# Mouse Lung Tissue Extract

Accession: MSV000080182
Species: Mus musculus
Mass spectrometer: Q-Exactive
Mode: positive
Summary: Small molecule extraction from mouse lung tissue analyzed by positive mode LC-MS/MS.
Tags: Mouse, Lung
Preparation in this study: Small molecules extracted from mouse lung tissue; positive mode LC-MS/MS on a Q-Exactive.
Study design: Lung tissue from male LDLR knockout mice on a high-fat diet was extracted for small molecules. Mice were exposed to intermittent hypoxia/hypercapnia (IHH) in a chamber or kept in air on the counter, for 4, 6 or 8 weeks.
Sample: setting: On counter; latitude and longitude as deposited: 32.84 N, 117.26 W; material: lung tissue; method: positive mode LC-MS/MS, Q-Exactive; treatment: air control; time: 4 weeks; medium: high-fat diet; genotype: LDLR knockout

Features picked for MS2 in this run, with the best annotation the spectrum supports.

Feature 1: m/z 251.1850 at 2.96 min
89.0597=999 C4H9O2+ loss of C8H18O3;
131.0858=428;
59.0499=195 C3H7O+ loss of C9H20O4;
133.0874=194;
57.0707=193 C4H9+ loss of C8H18O5;
229.0780=80;
145.1231=78 C8H17O2+ loss of C4H10O3;
101.0970=75 C6H13O+ loss of C6H14O4;
247.0877=71;
129.0706=71
-> C12H26O5, [M+H]+: Tetraethyleneglycol monobutyl ether or an isomer (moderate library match). C(COCCOCCOCCCC)OCCO

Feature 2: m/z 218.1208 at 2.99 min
201.0947=999 C10H17O2S+ loss of NH3;
114.1278=995 C7H16N+ loss of C3H4O2S;
218.1209=761 C10H20NO2S+ precursor;
95.0854=567 C7H11+ loss of C3H9NO2S;
172.1154=453 C9H18NS+ loss of CH2O2;
172.9525=433;
87.0271=297 C4H7S+ loss of C6H13NO2;
190.9657=223;
76.0223=169 C2H6NS+ loss of C8H14O2;
194.9463=168
-> Likely formula C10H19NO2S ([M+H]+, ion C10H20NO2S+). Class: Carboxylic acids and derivatives. Estimated probability 0.95.
Structure candidates for C10H19NO2S [M+H]+, most likely first: 2-hexyl-1,3-thiazolidine-4-carboxylic acid, CCCCCCC1NC(C(=O)O)CS1 0.38 | something else 0.62

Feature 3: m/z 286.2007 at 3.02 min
85.0285=999 C4H5O2+;
286.2006=411 C15H28NO4+ precursor;
227.1275=103 C12H19O4+ loss of C3H9N;
60.0811=99 C3H10N+;
125.0971=50 C8H13O+ loss of C7H15NO3;
86.0324=28;
176.1120=27;
144.1034=24;
97.1016=21
-> Composition C15H28NO4+; not identified further. Class: Fatty Acyls. Estimated probability 1.00.

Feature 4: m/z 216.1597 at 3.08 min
198.1490=999 C11H20NO2+ loss of H2O;
135.1171=293 C10H15+ loss of CH7NO3;
152.1432=242 C10H18N+ loss of CH2O2 + H2O;
153.1294=181;
69.0708=159 C5H9+ loss of C6H13NO3;
155.0723=152;
199.1552=150;
194.9460=134;
173.0833=104;
170.1553=90
-> Likely formula C11H21NO3 ([M+H]+, ion C11H22NO3+). Estimated probability 0.95.
Structure candidates for C11H21NO3 [M+H]+, most likely first: 11-amino-11-oxoundecanoic acid, NC(=O)CCCCCCCCCC(=O)O (in silico) 0.19 | 11-amino-2-oxoundecanoic acid, NCCCCCCCCCC(=O)C(=O)O 0.03 | something else 0.78

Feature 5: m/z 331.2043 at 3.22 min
210.1853=999 C13H24NO+ loss of C3H7NO2S;
331.2042=641 C16H31N2O3S+ precursor;
268.1723=337 C15H26NOS+ loss of CH5NO2;
314.1770=208 C16H28NO3S+ loss of NH3;
211.1886=183;
286.1809=139;
251.1460=136 C15H23OS+ loss of CH8N2O2;
97.0106=109 C5H5S+;
271.1069=91;
269.1290=72
-> Composition C16H31N2O3S+; not identified further. Class: Carboxylic acids and derivatives. Estimated probability 0.96.

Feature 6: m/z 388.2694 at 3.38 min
101.0597=999 C5H9O2+;
317.2104=903 C20H29O3+ loss of H9NO3;
111.0441=817 C6H7O2+;
129.0547=815 C6H9O3+;
353.2319=605 C20H33O5+ loss of H2O + NH3;
181.0860=513 C10H13O3+;
147.0672=468;
189.1639=422 C14H21+ loss of C6H17NO6;
335.2210=419 C20H31O4+ loss of 2 H2O + NH3;
173.1351=258
-> Composition C20H38NO6+; not identified further. Class: Fatty Acyls. Estimated probability 1.00.

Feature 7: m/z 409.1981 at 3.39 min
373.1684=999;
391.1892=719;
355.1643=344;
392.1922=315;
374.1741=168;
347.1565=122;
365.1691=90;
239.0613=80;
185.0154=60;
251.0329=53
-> No confident match or formula.

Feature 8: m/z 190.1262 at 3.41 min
75.0265=999 C3H7S+ loss of C6H13NO;
142.1228=619 C8H16NO+ loss of CH4S;
106.0685=264 C4H12NS+ loss of C5H8O;
57.0703=252 C4H9+ loss of C5H11NOS;
167.9771=99;
139.9824=81;
143.1263=54;
76.0298=43;
116.9665=41;
105.9630=41
-> Likely formula C9H19NOS ([M+H]+, ion C9H20NOS+). Estimated probability 1.00.

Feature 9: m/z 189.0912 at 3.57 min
107.0491=999 C7H7O+ loss of C5H6O;
189.0910=577 C12H13O2+ precursor;
105.0347=514;
161.0960=477 C11H13O+ loss of CO;
167.9794=377;
105.9630=364;
139.9823=341;
133.1030=338;
171.0806=312 C12H11O+ loss of H2O;
91.0541=276 C7H7+ loss of C5H6O2
-> Composition C12H13O2+; not identified further. Estimated probability 0.99.

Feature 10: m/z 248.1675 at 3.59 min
231.1409=999 C12H23O2S+ loss of NH3;
153.1275=836 C10H17O+ loss of C2H9NOS;
135.1170=664 C10H15+ loss of C2H11NO2S;
69.0702=315 C5H9+ loss of C7H17NO2S;
61.0110=295 C2H5S+ loss of C10H21NO2;
171.1390=223 C10H19O2+ loss of C2H7NS;
95.0863=204 C7H11+ loss of C5H15NO2S;
107.0866=197 C8H11+ loss of C4H15NO2S;
97.0657=183 C6H9O+ loss of C6H17NOS;
93.0709=155 C7H9+ loss of C5H17NO2S
-> Composition C12H26NO2S+; not identified further. Estimated probability 0.98.

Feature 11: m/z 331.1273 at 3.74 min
271.1072=999 C15H15N2O3+ loss of C2H4O2;
295.1068=532 C17H15N2O3+ loss of 2 H2O;
313.1169=531 C17H17N2O4+ loss of H2O;
269.1280=468 C16H17N2O2+ loss of CH2O3;
227.1180=438 C14H15N2O+ loss of C3H4O4;
253.0967=320 C15H13N2O2+ loss of C2H6O3;
256.0828=306 C14H12N2O3+•;
314.1258=226 C17H18N2O4+•;
287.1424=177;
272.1152=176 C15H16N2O3+•
-> Likely formula C17H18N2O5 ([M+H]+, ion C17H19N2O5+). Estimated probability 0.98.
Structure candidates for C17H18N2O5 [M+H]+, most likely first: CC(=O)Nc1cccc(C2C(C(=O)O)=C(C)NC(C)=C2C(=O)O)c1 (in silico) 0.11 | something else 0.89

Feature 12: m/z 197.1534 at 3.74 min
95.0855=999 C7H11+ loss of C5H10O2;
81.0700=603 C6H9+ loss of C6H12O2;
74.0966=575;
125.0029=353;
69.0702=348 C5H9+ loss of C7H12O2;
109.1023=278 C8H13+ loss of C4H8O2;
67.0550=212 C5H7+ loss of C7H14O2;
161.1349=209;
100.0767=194;
83.0861=191 C6H11+ loss of C6H10O2
-> Composition C12H21O2+; not identified further. Estimated probability 0.99.

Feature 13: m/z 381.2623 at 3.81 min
83.0856=999 C6H11+;
175.0966=450 C8H15O4+;
111.0806=450 C7H11O+;
209.1204=302;
119.0865=235 C9H11+;
69.0706=144 C5H9+;
93.0705=142 C7H9+;
157.0871=138 C8H13O3+;
117.0710=131 C9H9+;
55.0550=130 C4H7+
-> Composition C22H37O5+; not identified further. Estimated probability 0.99.

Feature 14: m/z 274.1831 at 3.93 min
137.1328=999 C10H17+ loss of C4H11NO2S;
161.1324=442 C12H17+ loss of C2H11NO2S;
81.0700=385 C6H9+ loss of C8H19NO2S;
95.0855=374 C7H11+ loss of C7H17NO2S;
179.1432=325 C12H19O+ loss of C2H9NOS;
119.0857=143 C9H11+ loss of C5H17NO2S;
135.1170=142 C10H15+ loss of C4H13NO2S;
257.1570=113 C14H25O2S+ loss of NH3;
138.1362=99;
67.0545=95 C5H7+
-> Composition C14H28NO2S+; not identified further. Estimated probability 0.96.

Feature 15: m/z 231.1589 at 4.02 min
149.1326=999 C11H17+ loss of CH6O4;
231.1626=645;
167.1430=409 C11H19O+ loss of CH2O2 + H2O;
83.0856=371 C6H11+ loss of C6H12O4;
81.0701=367 C6H9+ loss of C6H14O4;
93.0698=319 C7H9+ loss of C5H14O4;
69.0702=290 C5H9+ loss of C7H14O4;
95.0862=223 C7H11+ loss of C5H12O4;
107.0867=218;
97.0658=183 C6H9O+ loss of C6H14O3
-> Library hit: Dodecanedioic acid; C12H22O4; [M+H]+; O=C(O)CCCCCCCCCCC(=O)O. Shorthand FA 12:1;O2. Chain, branch and double-bond positions are not determined. (Lipids and lipid-like molecules > Fatty Acyls)

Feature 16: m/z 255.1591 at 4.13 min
237.1485=999 C14H21O3+ loss of H2O;
181.0862=249 C10H13O3+ loss of C4H10O;
238.1517=192;
195.1384=189 C12H19O2+ loss of C2H4O2;
209.1539=168 C13H21O2+ loss of CH2O2;
135.0805=127 C9H11O+ loss of C5H12O3;
191.1432=123 C13H19O+ loss of CH2O2 + H2O;
219.1378=73 C14H19O2+ loss of 2 H2O;
165.1301=59;
250.9417=51
-> Likely formula C14H22O4 ([M+H]+, ion C14H23O4+). Estimated probability 0.96.

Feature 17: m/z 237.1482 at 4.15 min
181.0861=999 C10H13O3+ loss of C4H8;
135.0806=657 C9H11O+ loss of C5H10O2;
237.1483=268 C14H21O3+ precursor;
182.0895=136;
136.0842=90;
195.1410=74;
159.1181=27;
81.0704=26;
209.1558=25;
177.1291=25
-> Composition C14H21O3+; not identified further. Estimated probability 1.00.

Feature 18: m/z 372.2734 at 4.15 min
355.2632=999;
133.1013=652 C10H13+;
95.0865=578 C7H11+;
161.0982=492;
105.0712=490;
117.0712=486;
85.0292=475 C4H5O2+;
159.1189=472;
301.2206=466;
81.0707=400 C6H9+
-> [M+H]+ of CAR 13:1;O, C20H37NO5 (rule-based lipid annotation).

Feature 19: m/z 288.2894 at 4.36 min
288.2891=999 C17H38NO2+ precursor;
97.0648=451 C6H9O+ loss of C11H29NO;
106.0863=422;
109.0649=324;
88.0757=160;
57.0703=133 C4H9+;
71.0858=130 C5H11+;
85.1013=63 C6H13+;
70.0654=50;
253.1949=37
-> Composition C17H38NO2+; not identified further. Class: Fatty Acyls. Estimated probability 1.00.

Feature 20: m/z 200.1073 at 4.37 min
200.1072=999 C13H14NO+ precursor;
109.0524=210 C6H7NO+•;
108.0444=91 C6H6NO+ loss of C7H8;
106.0652=80 C7H8N+ loss of C6H6O;
107.0735=24 C7H9N+•;
110.0556=15;
183.0808=9 C13H11O+ loss of NH3;
185.0835=8;
74.0966=7
-> Likely formula C13H13NO ([M+H]+, ion C13H14NO+). Class: Benzene and substituted derivatives. Estimated probability 1.00.

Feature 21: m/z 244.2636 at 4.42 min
244.2632=999 C15H34NO+ precursor;
62.0605=263 C2H8NO+ loss of C13H26;
57.0704=205 C4H9+ loss of C11H25NO;
71.0859=170 C5H11+ loss of C10H23NO;
85.1020=85 C6H13+ loss of C9H21NO;
69.0706=30 C5H9+ loss of C10H25NO;
81.0706=25 C6H9+ loss of C9H25NO;
95.0860=20 C7H11+ loss of C8H23NO;
84.9603=20;
240.9139=17
-> Likely formula C15H33NO ([M+H]+, ion C15H34NO+). Estimated probability 0.97.
Structure candidates for C15H33NO [M+H]+, most likely first: 2-(tridecan-2-ylamino)ethanol, CCCCCCCCCCCC(C)NCCO 0.15 | something else 0.85

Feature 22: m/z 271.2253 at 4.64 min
57.0703=999 C4H9+;
109.1014=540 C8H13+ loss of C8H18O3;
69.0703=534 C5H9+;
83.0857=529 C6H11+ loss of C10H20O3;
85.1012=507 C6H13+ loss of C10H18O3;
95.0854=503 C7H11+ loss of C9H20O3;
113.0963=493 C7H13O+ loss of C9H18O2;
127.1133=459;
97.1023=384 C7H13+ loss of C9H18O3;
81.0708=353 C6H9+ loss of C10H22O3
-> Likely formula C16H30O3 ([M+H]+, ion C16H31O3+). Class: Fatty Acyls. Estimated probability 0.92.
Structure candidates for C16H30O3 [M+H]+, most likely first: 10-keto palmitic acid, CCCCCCC(=O)CCCCCCCCC(=O)O 0.30 | something else 0.70

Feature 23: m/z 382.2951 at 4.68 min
382.2956=999 C22H40NO4+ precursor;
85.0285=925 C4H5O2+;
69.0702=593 C5H9+;
60.0812=261 C3H10N+;
123.1169=203 C9H15+;
109.1013=200 C8H13+;
83.0864=77 C6H11+;
255.1629=58;
95.0865=57 C7H11+;
144.1037=56
-> Composition C22H40NO4+; not identified further. Estimated probability 1.00.

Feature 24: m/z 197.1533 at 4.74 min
161.1325=999 C12H17+ loss of 2 H2O;
179.1433=660 C12H19O+ loss of H2O;
74.0966=560;
81.0701=488 C6H9+ loss of C6H12O2;
95.0855=486 C7H11+ loss of C5H10O2;
137.1325=364 C10H17+ loss of C2H4O2;
135.1169=284 C10H15+ loss of C2H6O2;
119.0869=280;
57.0707=273 C4H9+ loss of C8H12O2;
69.0707=268 C5H9+ loss of C7H12O2
-> Composition C12H21O2+; not identified further. Estimated probability 1.00.

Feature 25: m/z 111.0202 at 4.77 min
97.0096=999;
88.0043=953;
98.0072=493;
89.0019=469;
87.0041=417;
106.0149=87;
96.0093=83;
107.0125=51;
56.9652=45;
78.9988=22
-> No annotation.

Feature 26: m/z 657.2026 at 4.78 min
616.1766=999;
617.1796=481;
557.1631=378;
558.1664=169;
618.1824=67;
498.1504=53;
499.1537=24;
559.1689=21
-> No annotation.

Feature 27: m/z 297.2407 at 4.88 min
135.1170=999 C10H15+ loss of C8H18O3;
107.0855=711 C8H11+ loss of C10H22O3;
95.0855=485 C7H11+;
121.1013=387 C9H13+ loss of C9H20O3;
191.1796=372 C14H23+ loss of C4H10O3;
135.0808=353 C9H11O+ loss of C9H22O2;
109.1014=336 C8H13+ loss of C10H20O3;
81.0700=331 C6H9+;
93.0700=317 C7H9+;
209.1901=310 C14H25O+ loss of C4H8O2
-> Composition C18H33O3+; not identified further. Estimated probability 1.00.

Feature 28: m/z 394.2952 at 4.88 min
85.0285=999 C4H5O2+;
394.2956=623 C23H40NO4+ precursor;
60.0812=185 C3H10N+;
93.0699=128 C7H9+;
107.0856=98 C8H11+;
116.0721=90;
67.0546=84 C5H7+;
81.0699=80 C6H9+;
95.0854=79 C7H11+;
121.1027=63
-> Composition C23H40NO4+; not identified further. Class: Fatty Acyls. Estimated probability 1.00.

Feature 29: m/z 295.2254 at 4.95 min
81.0700=999 C6H9+;
95.0855=762 C7H11+;
277.2153=708 C18H29O2+ loss of H2O;
67.0545=605 C5H7+;
97.1012=545 C7H13+ loss of C11H18O3;
279.2312=544;
71.0858=493 C5H11+;
69.0702=481 C5H9+;
93.0700=456 C7H9+;
83.0855=450 C6H11+
-> Composition C18H31O3+; not identified further. Estimated probability 1.00.

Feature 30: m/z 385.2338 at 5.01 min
385.2351=999 C22H34NaO4+ precursor;
85.0285=887 C4H5O2+;
60.0812=89;
86.0319=63;
184.0736=49;
311.1944=39;
325.2425=34;
86.0972=33;
84.0816=27;
95.0864=27
-> Composition C22H34NaO4+; not identified further. This ion alone may not settle the call. Estimated probability 0.98.

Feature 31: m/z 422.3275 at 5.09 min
85.0285=999 C4H5O2+;
422.3270=615 C25H44NO4+ precursor;
60.0812=221 C3H10N+;
81.0700=178 C6H9+;
95.0856=132 C7H11+;
183.0447=125;
155.0109=117;
252.2684=97 C17H34N+ loss of C8H10O4;
67.0546=94 C5H7+;
109.1024=61
-> Composition C25H44NO4+; not identified further. Class: Fatty Acyls. Estimated probability 1.00.

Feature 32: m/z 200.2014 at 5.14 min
200.2012=999 C12H26NO+ precursor;
88.0758=164 C4H10NO+ loss of C8H16;
102.0914=91 C5H12NO+ loss of C7H14;
57.0704=68 C4H9+ loss of C8H17NO;
74.0967=37 C4H12N+ loss of C8H14O;
74.0602=35 C3H8NO+ loss of C9H18;
114.0564=28;
116.1085=27;
71.0864=27 C5H11+ loss of C7H15NO;
128.9525=25
-> Likely formula C12H25NO ([M+H]+, ion C12H26NO+). Class: Fatty Acyls. Estimated probability 0.96.
Structure candidates for C12H25NO [M+H]+, most likely first: Dodecanamide, CCCCCCCCCCCC(N)=O 0.38 | N,N-Dimethyldecanamide, CCCCCCCCCC(=O)N(C)C 0.06 | something else 0.56

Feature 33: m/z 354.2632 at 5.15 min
69.0702=999 C5H9+;
119.0857=962 C9H11+;
91.0542=919 C7H7+;
81.0701=762 C6H9+;
105.0700=719 C8H9+;
147.0806=664;
165.0911=639;
117.0700=578 C9H9+;
67.0546=578 C5H7+;
133.1014=576 C10H13+
-> Level 3: C20H32O4 | [M+NH4]+ | 14-hydroxy-14-(hydroxymethyl)-5,9-dimethyltetracyclo[11.2.1.0,.0,]hexadecane-5-carboxylic acid or isomer | OCC1(O)CC23CCC4C(C)(C(=O)O)CCCC4(C)C2CCC1C3. (Prenol lipids)

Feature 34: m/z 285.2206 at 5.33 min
285.2206=999 C20H29O+ precursor;
129.0700=335 C10H9+ loss of C10H20O;
267.2103=302 C20H27+ loss of H2O;
131.0858=243 C10H11+ loss of C10H18O;
145.1013=232 C11H13+ loss of C9H16O;
183.1170=195 C14H15+ loss of C6H14O;
157.1012=195 C12H13+ loss of C8H16O;
171.1169=142 C13H15+ loss of C7H14O;
201.1640=142 C15H21+ loss of C5H8O;
95.0855=122 C7H11+ loss of C13H18O
-> Composition C20H29O+; not identified further. Estimated probability 1.00.

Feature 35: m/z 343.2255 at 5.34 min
163.0753=999 C10H11O2+ loss of C10H21NaO;
343.2241=748 C20H32NaO3+ precursor;
105.0336=742;
81.0700=482 C6H9+;
109.0649=363 C7H9O+;
91.0542=351 C7H7+;
131.0858=326 C10H11+;
325.2134=314;
117.0700=308 C9H9+;
79.0544=267 C6H7+
-> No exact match. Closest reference: 14-(hydroxymethyl)-5,9-dimethyltetracyclo[11.2.1.0,.0,]hexadecan-5-ol, CC1(O)CCCC2(C)C1CCC13CC(CO)C(CCC12)C3 ([M+Na]+ 315.2295), shifted by +27.9949 (+CO). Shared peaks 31, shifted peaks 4. Formula C20H32O3, [M+Na]+. The link is tentative.

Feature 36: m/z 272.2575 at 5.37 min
272.2580=999 C16H34NO2+ precursor;
244.2633=483 C15H34NO+ loss of CO;
62.0605=336 C2H8NO+;
72.0447=275 C3H6NO+;
57.0704=271 C4H9+;
90.0550=261 C3H8NO2+ loss of C13H26;
254.2476=209 C16H32NO+ loss of H2O;
71.0858=200 C5H11+;
85.1013=138 C6H13+ loss of C10H21NO2;
245.2664=94
-> Fragments are those of a N-acylethanolamine. Mass fits NAE 14:0, C16H33NO2, as [M+H]+.

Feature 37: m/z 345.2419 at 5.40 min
81.0700=999 C6H9+;
93.0699=775 C7H9+;
91.0542=705 C7H7+;
131.0858=695 C10H11+;
109.0650=687 C7H9O+;
95.0855=682 C7H11+;
119.0857=595 C9H11+;
67.0546=581 C5H7+;
79.0544=575 C6H7+;
117.0700=575 C9H9+
-> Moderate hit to Testosterone propionate, O=C(CC)OC1CCC2C3CCC4=CC(=O)CCC4(C)C3CCC12C; C22H32O3 as [M+H]+. The formula is firmer than the structure. Ambiguous: Stenbolone acetate (CC(=O)OC1CCC2C3CCC4CC(=O)C(C)=CC4(C)C3CCC12C) fits too. Compound class: Steroids and steroid derivatives.

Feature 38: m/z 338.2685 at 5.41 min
338.2689=999 C20H36NO3+ precursor;
81.0701=890 C6H9+;
293.1253=792;
95.0855=664 C7H11+;
311.1347=660;
174.9902=650;
93.0700=635 C7H9+;
189.0058=608;
116.9720=600;
316.1418=538
-> Composition C20H36NO3+; not identified further. Estimated probability 0.99.
